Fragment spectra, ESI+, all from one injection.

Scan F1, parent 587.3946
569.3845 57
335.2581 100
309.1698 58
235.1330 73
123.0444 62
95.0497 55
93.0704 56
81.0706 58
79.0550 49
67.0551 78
Ion formula C35H55O7+; adduct and structure open. (p = 0.97). Collision energy 27.5.
Fragment ions: m/z 569.3845 C35H53O6+ (H2O lost) | m/z 335.2581 C21H35O3+ | m/z 309.1698 C17H25O5+ | m/z 235.1330 C14H19O3+ | m/z 123.0444 C7H7O2+ | m/z 95.0497 C6H7O+ | m/z 93.0704 C7H9+ | m/z 81.0706 C6H9+ | m/z 79.0550 C6H7+ | m/z 67.0551 C5H7+

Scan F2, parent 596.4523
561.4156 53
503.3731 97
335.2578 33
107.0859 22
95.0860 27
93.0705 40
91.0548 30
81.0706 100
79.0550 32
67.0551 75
Ion C34H62NO7+, likely [M+NH4]+ of C34H58O7; structure open. (p = 0.91). Collision energy 27.5.
Fragment ions: m/z 561.4156 C34H57O6+ (H2O + NH3 lost) | m/z 503.3731 C31H51O5+ (C3H11NO2 lost) | m/z 335.2578 C21H35O3+ | m/z 107.0859 C8H11+ | m/z 95.0860 C7H11+ | m/z 93.0705 C7H9+ | m/z 91.0548 C7H7+ | m/z 81.0706 C6H9+ | m/z 79.0550 C6H7+ | m/z 67.0551 C5H7+

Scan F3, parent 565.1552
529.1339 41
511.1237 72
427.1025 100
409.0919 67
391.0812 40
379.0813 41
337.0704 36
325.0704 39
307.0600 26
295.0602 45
Isoschaftoside, O=c1cc(-c2ccc(O)cc2)oc2c(C3OC(CO)C(O)C(O)C3O)c(O)c(C3OCC(O)C(O)C3O)c(O)c12 or a close isomer (C26H28O14, [M+H]+). Likely class: Flavonoids. (p = 0.95). Collision energy 27.5.
Fragment ions: m/z 529.1339 C26H25O12+ (2 H2O lost) | m/z 511.1237 C26H23O11+ (3 H2O lost) | m/z 427.1025 C22H19O9+ | m/z 337.0704 C19H13O6+ | m/z 325.0704 C18H13O6+ | m/z 307.0600 C18H11O5+ | m/z 295.0602 C17H11O5+
Structure candidates for C26H28O14 [M+H]+, most likely first: Isoschaftoside, O=c1cc(-c2ccc(O)cc2)oc2c(C3OC(CO)C(O)C(O)C3O)c(O)c(C3OCC(O)C(O)C3O)c(O)c12, p=0.18 | Schaftoside, O=c1cc(-c2ccc(O)cc2)oc2c(C3OCC(O)C(O)C3O)c(O)c(C3OC(CO)C(O)C(O)C3O)c(O)c12, p=0.15 | other, p=0.67

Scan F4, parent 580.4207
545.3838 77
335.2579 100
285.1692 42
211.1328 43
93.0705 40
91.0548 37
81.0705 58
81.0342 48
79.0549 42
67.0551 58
Ion C33H58NO7+, likely [M+NH4]+ of C33H54O7; structure open. (p = 0.99). Collision energy 27.5.
Fragment ions: m/z 545.3838 C33H53O6+ (H2O + NH3 lost) | m/z 335.2579 C21H35O3+ | m/z 211.1328 C12H19O3+ | m/z 93.0705 C7H9+ | m/z 91.0548 C7H7+ | m/z 81.0705 C6H9+ | m/z 81.0342 C5H5O+ | m/z 79.0549 C6H7+ | m/z 67.0551 C5H7+

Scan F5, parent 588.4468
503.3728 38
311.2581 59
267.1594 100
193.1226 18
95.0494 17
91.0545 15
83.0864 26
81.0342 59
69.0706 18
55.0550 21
Ion C32H62NO8+, likely [M+NH4]+ of C32H58O8; structure open. (p = 0.92). Collision energy 27.5.
Fragment ions: m/z 503.3728 C31H51O5+ (CH11NO3 lost) | m/z 311.2581 C19H35O3+ | m/z 267.1594 C15H23O4+ | m/z 193.1226 C12H17O2+ | m/z 95.0494 C6H7O+ | m/z 91.0545 C7H7+ | m/z 83.0864 C6H11+ | m/z 81.0342 C5H5O+ | m/z 69.0706 C5H9+ | m/z 55.0550 C4H7+

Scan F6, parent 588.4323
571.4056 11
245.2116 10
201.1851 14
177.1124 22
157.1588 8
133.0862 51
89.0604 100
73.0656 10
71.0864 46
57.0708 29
Ion C28H62NO11+, likely [M+NH4]+ of C28H58O11; structure open. Likely class: Organooxygen compounds. (p = 0.97). Collision energy 27.5.
Fragment ions: m/z 571.4056 C28H59O11+ (NH3 lost) | m/z 245.2116 C14H29O3+ | m/z 201.1851 C12H25O2+ | m/z 177.1124 C8H17O4+ | m/z 157.1588 C10H21O+ | m/z 133.0862 C6H13O3+ | m/z 89.0604 C4H9O2+ | m/z 73.0656 C4H9O+ | m/z 71.0864 C5H11+ | m/z 57.0708 C4H9+
Structure candidates for C28H58O11 [M+NH4]+, most likely first: CCCCCCCCOCCOCCOCCOCCOCCOCCOCCOCCOCCOCCO, p=0.43 | other, p=0.57

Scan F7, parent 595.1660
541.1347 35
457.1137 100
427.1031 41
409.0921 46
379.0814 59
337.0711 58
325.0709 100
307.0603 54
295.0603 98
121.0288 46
Vicenin 2, C27H30O15, [M+H]+, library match (level 2). SMILES O=c1cc(-c2ccc(O)cc2)oc2c(C3OC(CO)C(O)C(O)C3O)c(O)c(C3OC(CO)C(O)C(O)C3O)c(O)c12 A positional isomer or stereoisomer could give the same spectrum. Collision energy 27.5.
Fragment ions: m/z 541.1347 C27H25O12+ (3 H2O lost) | m/z 457.1137 C23H21O10+ | m/z 427.1031 C22H19O9+ | m/z 337.0711 C19H13O6+ | m/z 325.0709 C18H13O6+ | m/z 307.0603 C18H11O5+ | m/z 295.0603 C17H11O5+ | m/z 121.0288 C7H5O2+

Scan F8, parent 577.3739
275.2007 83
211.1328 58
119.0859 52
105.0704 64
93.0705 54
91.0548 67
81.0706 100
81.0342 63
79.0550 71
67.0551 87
Ion formula C33H53O8+; adduct and structure open. (p = 0.96). Collision energy 27.5.
Fragment ions: m/z 275.2007 C18H27O2+ | m/z 211.1328 C12H19O3+ | m/z 119.0859 C9H11+ | m/z 105.0704 C8H9+ | m/z 93.0705 C7H9+ | m/z 91.0548 C7H7+ | m/z 81.0706 C6H9+ | m/z 81.0342 C5H5O+ | m/z 79.0550 C6H7+ | m/z 67.0551 C5H7+

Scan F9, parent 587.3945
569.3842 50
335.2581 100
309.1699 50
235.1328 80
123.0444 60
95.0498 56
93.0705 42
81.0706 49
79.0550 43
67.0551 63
Ion formula C35H55O7+; adduct and structure open. (p = 0.97). Collision energy 27.5.
Fragment ions: m/z 569.3842 C35H53O6+ (H2O lost) | m/z 335.2581 C21H35O3+ | m/z 309.1699 C17H25O5+ | m/z 235.1328 C14H19O3+ | m/z 123.0444 C7H7O2+ | m/z 95.0498 C6H7O+ | m/z 93.0705 C7H9+ | m/z 81.0706 C6H9+ | m/z 79.0550 C6H7+ | m/z 67.0551 C5H7+

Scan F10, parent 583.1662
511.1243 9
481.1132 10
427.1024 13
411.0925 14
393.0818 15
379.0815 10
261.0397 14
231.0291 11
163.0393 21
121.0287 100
Ion C26H31O15+, likely [M+H]+ of C26H30O15; structure open. (p = 0.94). Collision energy 27.5.
Fragment ions: m/z 511.1243 C26H23O11+ (H8O4 lost) | m/z 481.1132 C25H21O10+ | m/z 411.0925 C18H19O11+ | m/z 393.0818 C18H17O10+ | m/z 261.0397 C13H9O6+ | m/z 231.0291 C12H7O5+ | m/z 163.0393 C9H7O3+ | m/z 121.0287 C7H5O2+
Structure candidates for C26H30O15 [M+H]+, most likely first: O=C(CC(=O)c1c(O)c(C2OCC(O)C(O)C2O)c(O)c(C2OC(CO)C(O)C(O)C2O)c1O)c1ccc(O)cc1, p=0.12 | other, p=0.88

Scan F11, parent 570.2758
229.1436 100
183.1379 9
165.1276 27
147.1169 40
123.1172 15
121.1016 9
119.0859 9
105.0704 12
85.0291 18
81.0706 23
Ion C24H44NO14+, likely [M+NH4]+ of C24H40O14; structure open. (p = 0.97). Collision energy 27.5.
Fragment ions: m/z 229.1436 C12H21O4+ | m/z 183.1379 C11H19O2+ | m/z 165.1276 C11H17O+ | m/z 147.1169 C11H15+ | m/z 123.1172 C9H15+ | m/z 121.1016 C9H13+ | m/z 119.0859 C9H11+ | m/z 105.0704 C8H9+ | m/z 85.0291 C4H5O2+ | m/z 81.0706 C6H9+

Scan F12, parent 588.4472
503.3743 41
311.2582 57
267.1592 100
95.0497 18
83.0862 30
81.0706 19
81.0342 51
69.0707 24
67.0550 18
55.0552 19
Ion C32H62NO8+, likely [M+NH4]+ of C32H58O8; structure open. (p = 0.92). Collision energy 27.5.
Fragment ions: m/z 503.3743 C31H51O5+ (CH11NO3 lost) | m/z 311.2582 C19H35O3+ | m/z 267.1592 C15H23O4+ | m/z 95.0497 C6H7O+ | m/z 83.0862 C6H11+ | m/z 81.0706 C6H9+ | m/z 81.0342 C5H5O+ | m/z 69.0707 C5H9+ | m/z 67.0550 C5H7+ | m/z 55.0552 C4H7+

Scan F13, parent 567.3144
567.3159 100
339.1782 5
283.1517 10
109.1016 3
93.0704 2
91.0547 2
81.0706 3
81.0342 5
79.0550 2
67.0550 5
Ion C28H48NaO10+, likely [M+Na]+ of C28H48O10; structure open. (p = 0.93). Collision energy 27.5.
Fragment ions: m/z 567.3159 C28H48NaO10+ precursor | m/z 339.1782 C16H28NaO6+ | m/z 283.1517 C13H24NaO5+ | m/z 109.1016 C8H13+ | m/z 93.0704 C7H9+ | m/z 91.0547 C7H7+ | m/z 81.0706 C6H9+ | m/z 81.0342 C5H5O+ | m/z 79.0550 C6H7+ | m/z 67.0550 C5H7+

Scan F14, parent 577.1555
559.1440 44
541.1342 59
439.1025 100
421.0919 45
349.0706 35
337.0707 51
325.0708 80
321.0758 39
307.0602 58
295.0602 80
Level 3: related to the [M+H]+ ion of Vicenin 2, O=c1cc(-c2ccc(O)cc2)oc2c(C3OC(CO)C(O)C(O)C3O)c(O)c(C3OC(CO)C(O)C(O)C3O)c(O)c12, with -H2O (-18.0106 Da). 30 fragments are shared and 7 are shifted. Ion formula C27H29O14+. Likely change: water lost: an anhydro form, or an in-source dehydration ion of the same compound. Treat the relationship as a lead only. Collision energy 27.5.
Fragment ions: m/z 559.1440 C27H27O13+ (H2O lost) | m/z 541.1342 C27H25O12+ (2 H2O lost) | m/z 439.1025 C23H19O9+ | m/z 349.0706 C20H13O6+ | m/z 337.0707 C19H13O6+ | m/z 325.0708 C18H13O6+ | m/z 321.0758 C19H13O5+ | m/z 307.0602 C18H11O5+ | m/z 295.0602 C17H11O5+

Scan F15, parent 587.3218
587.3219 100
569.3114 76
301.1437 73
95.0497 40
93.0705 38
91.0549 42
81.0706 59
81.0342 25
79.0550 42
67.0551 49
Ion formula C33H47O9+; adduct and structure open. (p = 0.98). Collision energy 27.5.
Fragment ions: m/z 587.3219 C33H47O9+ precursor | m/z 569.3114 C33H45O8+ (H2O lost) | m/z 301.1437 C18H21O4+ | m/z 95.0497 C6H7O+ | m/z 93.0705 C7H9+ | m/z 91.0549 C7H7+ | m/z 81.0706 C6H9+ | m/z 81.0342 C5H5O+ | m/z 79.0550 C6H7+ | m/z 67.0551 C5H7+

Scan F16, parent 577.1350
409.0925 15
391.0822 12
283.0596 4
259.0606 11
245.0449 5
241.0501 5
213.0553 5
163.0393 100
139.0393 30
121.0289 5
Ion C30H25O12+, likely [M+H]+ of C30H24O12; structure open. (p = 0.88). Collision energy 27.5.
Fragment ions: m/z 409.0925 C22H17O8+ | m/z 391.0822 C22H15O7+ | m/z 259.0606 C14H11O5+ | m/z 245.0449 C13H9O5+ | m/z 241.0501 C14H9O4+ | m/z 213.0553 C13H9O3+ | m/z 163.0393 C9H7O3+ | m/z 139.0393 C7H7O3+ | m/z 121.0289 C7H5O2+

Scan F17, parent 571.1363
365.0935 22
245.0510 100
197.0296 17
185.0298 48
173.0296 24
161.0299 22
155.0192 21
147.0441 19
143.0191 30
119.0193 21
No annotation. Collision energy 27.5.

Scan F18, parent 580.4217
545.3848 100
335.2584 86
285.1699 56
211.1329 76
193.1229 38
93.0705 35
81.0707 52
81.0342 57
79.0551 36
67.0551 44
Ion C33H58NO7+, likely [M+NH4]+ of C33H54O7; structure open. (p = 0.99). Collision energy 27.5.
Fragment ions: m/z 545.3848 C33H53O6+ (H2O + NH3 lost) | m/z 335.2584 C21H35O3+ | m/z 285.1699 C15H25O5+ | m/z 211.1329 C12H19O3+ | m/z 193.1229 C12H17O2+ | m/z 93.0705 C7H9+ | m/z 81.0707 C6H9+ | m/z 81.0342 C5H5O+ | m/z 79.0551 C6H7+ | m/z 67.0551 C5H7+

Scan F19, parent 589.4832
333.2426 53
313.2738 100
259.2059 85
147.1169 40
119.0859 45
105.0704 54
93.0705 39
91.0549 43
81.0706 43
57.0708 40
Ion C37H65O5+, likely [M+H]+ of C37H64O5; structure open. (p = 0.92). Collision energy 27.5.
Fragment ions: m/z 333.2426 C21H33O3+ | m/z 313.2738 C19H37O3+ | m/z 259.2059 C18H27O+ | m/z 147.1169 C11H15+ | m/z 119.0859 C9H11+ | m/z 105.0704 C8H9+ | m/z 93.0705 C7H9+ | m/z 91.0549 C7H7+ | m/z 81.0706 C6H9+ | m/z 57.0708 C4H9+

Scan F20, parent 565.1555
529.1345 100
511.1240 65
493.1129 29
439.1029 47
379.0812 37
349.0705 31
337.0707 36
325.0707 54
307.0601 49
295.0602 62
Isoschaftoside, O=c1cc(-c2ccc(O)cc2)oc2c(C3OC(CO)C(O)C(O)C3O)c(O)c(C3OCC(O)C(O)C3O)c(O)c12 or a close isomer (C26H28O14, [M+H]+). Likely class: Flavonoids. (p = 0.92). Collision energy 27.5.
Fragment ions: m/z 529.1345 C26H25O12+ (2 H2O lost) | m/z 511.1240 C26H23O11+ (3 H2O lost) | m/z 493.1129 C26H21O10+ (H8O4 lost) | m/z 439.1029 C23H19O9+ | m/z 337.0707 C19H13O6+ | m/z 325.0707 C18H13O6+ | m/z 307.0601 C18H11O5+ | m/z 295.0602 C17H11O5+
Structure candidates for C26H28O14 [M+H]+, most likely first: Isoschaftoside, O=c1cc(-c2ccc(O)cc2)oc2c(C3OC(CO)C(O)C(O)C3O)c(O)c(C3OCC(O)C(O)C3O)c(O)c12, p=0.17 | Schaftoside, O=c1cc(-c2ccc(O)cc2)oc2c(C3OCC(O)C(O)C3O)c(O)c(C3OC(CO)C(O)C(O)C3O)c(O)c12, p=0.15 | other, p=0.68

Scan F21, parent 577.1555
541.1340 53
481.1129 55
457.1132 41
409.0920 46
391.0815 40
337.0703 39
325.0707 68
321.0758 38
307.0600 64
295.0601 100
Level 3: related to the [M+H]+ ion of Vicenin 2, O=c1cc(-c2ccc(O)cc2)oc2c(C3OC(CO)C(O)C(O)C3O)c(O)c(C3OC(CO)C(O)C(O)C3O)c(O)c12, with -H2O (-18.0106 Da). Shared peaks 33, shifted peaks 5. That gives C27H29O14+. Likely change: water lost: an anhydro form, or an in-source dehydration ion of the same compound. The formula is firmer than the structure. Collision energy 27.5.
Fragment ions: m/z 541.1340 C27H25O12+ (2 H2O lost) | m/z 481.1129 C25H21O10+ (C2H8O4 lost) | m/z 457.1132 C23H21O10+ | m/z 409.0920 C22H17O8+ | m/z 337.0703 C19H13O6+ | m/z 325.0707 C18H13O6+ | m/z 321.0758 C19H13O5+ | m/z 307.0600 C18H11O5+ | m/z 295.0601 C17H11O5+

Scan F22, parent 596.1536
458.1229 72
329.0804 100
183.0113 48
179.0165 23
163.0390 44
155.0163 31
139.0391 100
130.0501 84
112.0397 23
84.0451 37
Ion C25H30N3O12S+, likely [M+H]+ of C25H29N3O12S; structure open. (p = 0.99). Collision energy 27.5.
Fragment ions: m/z 458.1229 C18H24N3O9S+ | m/z 329.0804 C13H17N2O6S+ | m/z 183.0113 C8H7O3S+ | m/z 179.0165 C9H7O2S+ | m/z 163.0390 C9H7O3+ | m/z 155.0163 C7H7O2S+ | m/z 139.0391 C7H7O3+ | m/z 130.0501 C5H8NO3+ | m/z 112.0397 C5H6NO2+ | m/z 84.0451 C4H6NO+
Structure candidates for C25H29N3O12S [M+H]+, most likely first: NC(CCC(=O)NC(CSc1cc(C2Oc3cc(O)cc(O)c3CC2O)cc(O)c1O)C(=O)NCC(=O)O)C(=O)O (in silico), p=0.06 | NC(CCC(=O)NC(CSc1c(C2Oc3cc(O)cc(O)c3CC2O)ccc(O)c1O)C(=O)NCC(=O)O)C(=O)O (in silico), p=0.05 | other, p=0.89

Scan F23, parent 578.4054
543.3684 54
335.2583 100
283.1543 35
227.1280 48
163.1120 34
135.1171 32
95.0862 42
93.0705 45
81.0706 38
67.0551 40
Ion C33H56NO7+, likely [M+NH4]+ of C33H52O7; structure open. (p = 0.98). Collision energy 27.5.
Fragment ions: m/z 543.3684 C33H51O6+ (H2O + NH3 lost) | m/z 335.2583 C21H35O3+ | m/z 283.1543 C15H23O5+ | m/z 227.1280 C12H19O4+ | m/z 163.1120 C11H15O+ | m/z 135.1171 C10H15+ | m/z 95.0862 C7H11+ | m/z 93.0705 C7H9+ | m/z 81.0706 C6H9+ | m/z 67.0551 C5H7+

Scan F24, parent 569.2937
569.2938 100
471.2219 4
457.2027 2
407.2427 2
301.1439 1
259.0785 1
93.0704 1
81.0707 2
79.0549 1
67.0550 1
Ion C27H46NaO11+, likely [M+Na]+ of C27H46O11; structure open. (p = 0.94). Collision energy 27.5.
Fragment ions: m/z 569.2938 C27H46NaO11+ precursor | m/z 407.2427 C23H35O6+ | m/z 301.1439 C18H21O4+ | m/z 259.0785 C9H16NaO7+ | m/z 93.0704 C7H9+ | m/z 81.0707 C6H9+ | m/z 79.0549 C6H7+ | m/z 67.0550 C5H7+

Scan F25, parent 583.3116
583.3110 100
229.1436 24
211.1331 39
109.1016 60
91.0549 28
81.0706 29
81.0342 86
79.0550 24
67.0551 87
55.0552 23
Ion formula C30H47O11+; adduct and structure open. (p = 0.99). Collision energy 27.5.
Fragment ions: m/z 583.3110 C30H47O11+ precursor | m/z 229.1436 C12H21O4+ | m/z 211.1331 C12H19O3+ | m/z 109.1016 C8H13+ | m/z 91.0549 C7H7+ | m/z 81.0706 C6H9+ | m/z 81.0342 C5H5O+ | m/z 79.0550 C6H7+ | m/z 67.0551 C5H7+ | m/z 55.0552 C4H7+

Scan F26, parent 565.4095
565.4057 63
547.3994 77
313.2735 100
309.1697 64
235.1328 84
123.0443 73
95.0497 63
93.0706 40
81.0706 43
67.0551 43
Unassigned. Collision energy 27.5.

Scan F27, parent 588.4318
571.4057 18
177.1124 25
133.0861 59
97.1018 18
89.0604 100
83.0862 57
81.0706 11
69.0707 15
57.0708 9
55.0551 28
Ion C28H62NO11+, likely [M+NH4]+ of C28H58O11; structure open. (p = 0.90). Collision energy 27.5.
Fragment ions: m/z 571.4057 C28H59O11+ (NH3 lost) | m/z 177.1124 C8H17O4+ | m/z 133.0861 C6H13O3+ | m/z 97.1018 C7H13+ | m/z 89.0604 C4H9O2+ | m/z 83.0862 C6H11+ | m/z 81.0706 C6H9+ | m/z 69.0707 C5H9+ | m/z 57.0708 C4H9+ | m/z 55.0551 C4H7+
Structure candidates for C28H58O11 [M+NH4]+, most likely first: CCCCCCCCC(O)COCCOCCOCCOCCOCCOCCOCCOCCOCCO, p=0.25 | OCCCCCCCCCCOCCOCCOCCOCCOCCOCCOCCOCCOCCO (in silico), p=0.09 | other, p=0.66

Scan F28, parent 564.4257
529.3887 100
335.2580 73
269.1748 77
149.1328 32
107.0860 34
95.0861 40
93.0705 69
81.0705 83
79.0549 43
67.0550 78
Ion C33H58NO6+, likely [M+NH4]+ of C33H54O6; structure open. (p = 0.99). Collision energy 27.5.
Fragment ions: m/z 529.3887 C33H53O5+ (H2O + NH3 lost) | m/z 335.2580 C21H35O3+ | m/z 269.1748 C15H25O4+ | m/z 149.1328 C11H17+ | m/z 107.0860 C8H11+ | m/z 95.0861 C7H11+ | m/z 93.0705 C7H9+ | m/z 81.0705 C6H9+ | m/z 79.0549 C6H7+ | m/z 67.0550 C5H7+

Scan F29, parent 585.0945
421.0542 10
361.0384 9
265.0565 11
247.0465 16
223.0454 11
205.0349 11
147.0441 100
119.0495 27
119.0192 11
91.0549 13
Not annotated. Collision energy 27.5.

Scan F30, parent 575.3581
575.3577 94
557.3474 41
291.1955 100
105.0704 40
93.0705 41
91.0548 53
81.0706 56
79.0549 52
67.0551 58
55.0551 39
Ion formula C33H51O8+; adduct and structure open. (p = 0.93). Collision energy 27.5.
Fragment ions: m/z 575.3577 C33H51O8+ precursor | m/z 557.3474 C33H49O7+ (H2O lost) | m/z 291.1955 C18H27O3+ | m/z 105.0704 C8H9+ | m/z 93.0705 C7H9+ | m/z 91.0548 C7H7+ | m/z 81.0706 C6H9+ | m/z 79.0549 C6H7+ | m/z 67.0551 C5H7+ | m/z 55.0551 C4H7+

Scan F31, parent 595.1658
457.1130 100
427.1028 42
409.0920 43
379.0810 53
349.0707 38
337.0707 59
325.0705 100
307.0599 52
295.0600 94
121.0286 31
Neutral formula C27H30O15 ([M+H]+); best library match Vicenin 2, SMILES O=c1cc(-c2ccc(O)cc2)oc2c(C3OC(CO)C(O)C(O)C3O)c(O)c(C3OC(CO)C(O)C(O)C3O)c(O)c12. Alternative with the same formula: 5,7-dihydroxy-3-(4-hydroxyphenyl)-6,8-bis[3,4,5-trihydroxy-6-(hydroxymethyl)oxan-2-yl]chromen-4-one (O=c1c(-c2ccc(O)cc2)coc2c(C3OC(CO)C(O)C(O)C3O)c(O)c(C3OC(CO)C(O)C(O)C3O)c(O)c12). Collision energy 27.5.
Fragment ions: m/z 457.1130 C23H21O10+ | m/z 427.1028 C22H19O9+ | m/z 337.0707 C19H13O6+ | m/z 325.0705 C18H13O6+ | m/z 307.0599 C18H11O5+ | m/z 295.0600 C17H11O5+ | m/z 121.0286 C7H5O2+

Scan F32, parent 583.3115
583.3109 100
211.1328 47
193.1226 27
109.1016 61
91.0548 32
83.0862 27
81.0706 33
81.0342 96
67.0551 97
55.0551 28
Ion formula C30H47O11+; adduct and structure open. (p = 0.99). Collision energy 27.5.
Fragment ions: m/z 583.3109 C30H47O11+ precursor | m/z 211.1328 C12H19O3+ | m/z 193.1226 C12H17O2+ | m/z 109.1016 C8H13+ | m/z 91.0548 C7H7+ | m/z 83.0862 C6H11+ | m/z 81.0706 C6H9+ | m/z 81.0342 C5H5O+ | m/z 67.0551 C5H7+ | m/z 55.0551 C4H7+

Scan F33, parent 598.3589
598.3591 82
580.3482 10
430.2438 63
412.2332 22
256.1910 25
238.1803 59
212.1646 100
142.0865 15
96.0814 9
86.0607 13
Ion formula C31H52NO10+; adduct and structure open. (p = 0.94). Collision energy 27.5.
Fragment ions: m/z 598.3591 C31H52NO10+ precursor | m/z 580.3482 C31H50NO9+ (H2O lost) | m/z 430.2438 C21H36NO8+ | m/z 412.2332 C21H34NO7+ | m/z 256.1910 C14H26NO3+ | m/z 238.1803 C14H24NO2+ | m/z 212.1646 C12H22NO2+ | m/z 142.0865 C7H12NO2+ | m/z 96.0814 C6H10N+ | m/z 86.0607 C4H8NO+

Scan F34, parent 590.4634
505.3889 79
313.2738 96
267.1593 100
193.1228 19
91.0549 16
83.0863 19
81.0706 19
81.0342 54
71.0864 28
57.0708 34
Ion C32H64NO8+, likely [M+NH4]+ of C32H60O8; structure open. (p = 0.93). Collision energy 27.5.
Fragment ions: m/z 505.3889 C31H53O5+ (CH11NO3 lost) | m/z 313.2738 C19H37O3+ | m/z 267.1593 C15H23O4+ | m/z 193.1228 C12H17O2+ | m/z 91.0549 C7H7+ | m/z 83.0863 C6H11+ | m/z 81.0706 C6H9+ | m/z 81.0342 C5H5O+ | m/z 71.0864 C5H11+ | m/z 57.0708 C4H9+

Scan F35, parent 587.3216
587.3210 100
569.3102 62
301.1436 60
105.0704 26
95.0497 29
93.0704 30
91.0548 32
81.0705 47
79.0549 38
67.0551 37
Ion formula C33H47O9+; adduct and structure open. (p = 0.98). Collision energy 27.5.
Fragment ions: m/z 587.3210 C33H47O9+ precursor | m/z 569.3102 C33H45O8+ (H2O lost) | m/z 301.1436 C18H21O4+ | m/z 105.0704 C8H9+ | m/z 95.0497 C6H7O+ | m/z 93.0704 C7H9+ | m/z 91.0548 C7H7+ | m/z 81.0705 C6H9+ | m/z 79.0549 C6H7+ | m/z 67.0551 C5H7+

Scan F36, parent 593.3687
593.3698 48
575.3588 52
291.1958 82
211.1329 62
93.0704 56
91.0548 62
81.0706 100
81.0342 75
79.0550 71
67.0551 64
Ion formula C33H53O9+; adduct and structure open. (p = 0.93). Collision energy 27.5.
Fragment ions: m/z 593.3698 C33H53O9+ precursor | m/z 575.3588 C33H51O8+ (H2O lost) | m/z 291.1958 C18H27O3+ | m/z 211.1329 C12H19O3+ | m/z 93.0704 C7H9+ | m/z 91.0548 C7H7+ | m/z 81.0706 C6H9+ | m/z 81.0342 C5H5O+ | m/z 79.0550 C6H7+ | m/z 67.0551 C5H7+

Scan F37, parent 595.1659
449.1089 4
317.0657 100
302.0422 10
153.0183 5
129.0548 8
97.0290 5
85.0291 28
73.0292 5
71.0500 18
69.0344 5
Ion formula C27H31O15+; adduct and structure open. (p = 1.00). Collision energy 27.5.
Fragment ions: m/z 449.1089 C21H21O11+ | m/z 317.0657 C16H13O7+ | m/z 302.0422 C15H10O7+• | m/z 153.0183 C7H5O4+ | m/z 129.0548 C6H9O3+ | m/z 97.0290 C5H5O2+ | m/z 85.0291 C4H5O2+ | m/z 73.0292 C3H5O2+ | m/z 71.0500 C4H7O+ | m/z 69.0344 C4H5O+

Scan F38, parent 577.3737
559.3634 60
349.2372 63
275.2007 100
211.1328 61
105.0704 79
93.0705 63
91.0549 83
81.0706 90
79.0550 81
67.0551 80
Ion formula C33H53O8+; adduct and structure open. (p = 0.96). Collision energy 27.5.
Fragment ions: m/z 559.3634 C33H51O7+ (H2O lost) | m/z 349.2372 C21H33O4+ | m/z 275.2007 C18H27O2+ | m/z 211.1328 C12H19O3+ | m/z 105.0704 C8H9+ | m/z 93.0705 C7H9+ | m/z 91.0549 C7H7+ | m/z 81.0706 C6H9+ | m/z 79.0550 C6H7+ | m/z 67.0551 C5H7+

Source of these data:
Study organism: Biancaea decapetala
Instrument: Q Exactive
Dataset: Reference metabolome of Biancaea decapetala, several tissues, redundant spectra removed
